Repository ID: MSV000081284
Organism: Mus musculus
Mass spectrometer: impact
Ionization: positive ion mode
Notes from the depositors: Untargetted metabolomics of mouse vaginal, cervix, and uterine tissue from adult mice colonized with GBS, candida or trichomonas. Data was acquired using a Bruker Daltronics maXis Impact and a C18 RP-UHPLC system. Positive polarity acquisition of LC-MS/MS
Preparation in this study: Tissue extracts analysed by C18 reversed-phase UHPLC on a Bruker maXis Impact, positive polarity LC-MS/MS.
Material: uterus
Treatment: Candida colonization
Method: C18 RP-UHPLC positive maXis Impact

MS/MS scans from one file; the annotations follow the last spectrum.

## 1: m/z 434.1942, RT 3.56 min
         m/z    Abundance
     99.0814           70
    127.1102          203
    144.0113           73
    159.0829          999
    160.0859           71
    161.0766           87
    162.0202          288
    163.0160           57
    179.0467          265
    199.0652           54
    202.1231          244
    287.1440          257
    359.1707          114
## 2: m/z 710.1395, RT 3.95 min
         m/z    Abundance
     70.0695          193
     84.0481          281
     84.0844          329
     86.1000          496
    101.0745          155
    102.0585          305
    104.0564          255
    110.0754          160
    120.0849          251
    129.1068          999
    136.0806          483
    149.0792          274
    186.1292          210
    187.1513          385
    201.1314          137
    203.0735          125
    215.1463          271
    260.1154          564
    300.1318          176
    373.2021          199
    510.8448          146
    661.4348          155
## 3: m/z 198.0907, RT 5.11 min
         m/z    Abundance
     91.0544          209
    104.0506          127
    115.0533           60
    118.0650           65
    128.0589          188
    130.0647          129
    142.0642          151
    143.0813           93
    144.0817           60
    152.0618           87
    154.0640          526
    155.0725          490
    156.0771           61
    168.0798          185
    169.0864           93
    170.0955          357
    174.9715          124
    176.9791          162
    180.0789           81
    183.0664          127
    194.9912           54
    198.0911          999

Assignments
1 (434.1942): Likely formula C18H31N3O7S ([M+H]+, ion C18H32N3O7S+). Estimated probability 0.95.
Candidates for C18H31N3O7S [M+H]+, with the chance of each: CCCCCC(=O)CCSCC(NC(=O)CCC(N)C(=O)O)C(=O)NCC(=O)O (in silico): 0.21 | something else: 0.79
Peak assignments: 287.1440 = C16H21N3S+• | 202.1231 = C13H16NO+ | 163.0160 = C4H7N2O3S+ | 159.0829 = C8H15OS+ | 144.0113 = C5H6NO2S+
2 (710.1395): No annotation.
3 (198.0907): Ion formula C13H12NO+; adduct and structure open. Estimated probability 0.99.
Peak assignments: 198.0911 = C13H12NO+ (precursor) | 170.0955 = C12H12N+ (CO lost) | 168.0798 = C12H10N+ (CH2O lost) | 155.0725 = C11H9N+• | 154.0640 = C11H8N+ (C2H4O lost) | 152.0618 = C12H8+• | 142.0642 = C10H8N+ (C3H4O lost) | 130.0647 = C9H8N+ (C4H4O lost) | 118.0650 = C8H8N+ (C5H4O lost) | 115.0533 = C9H7+ (C4H5NO lost) | 91.0544 = C7H7+
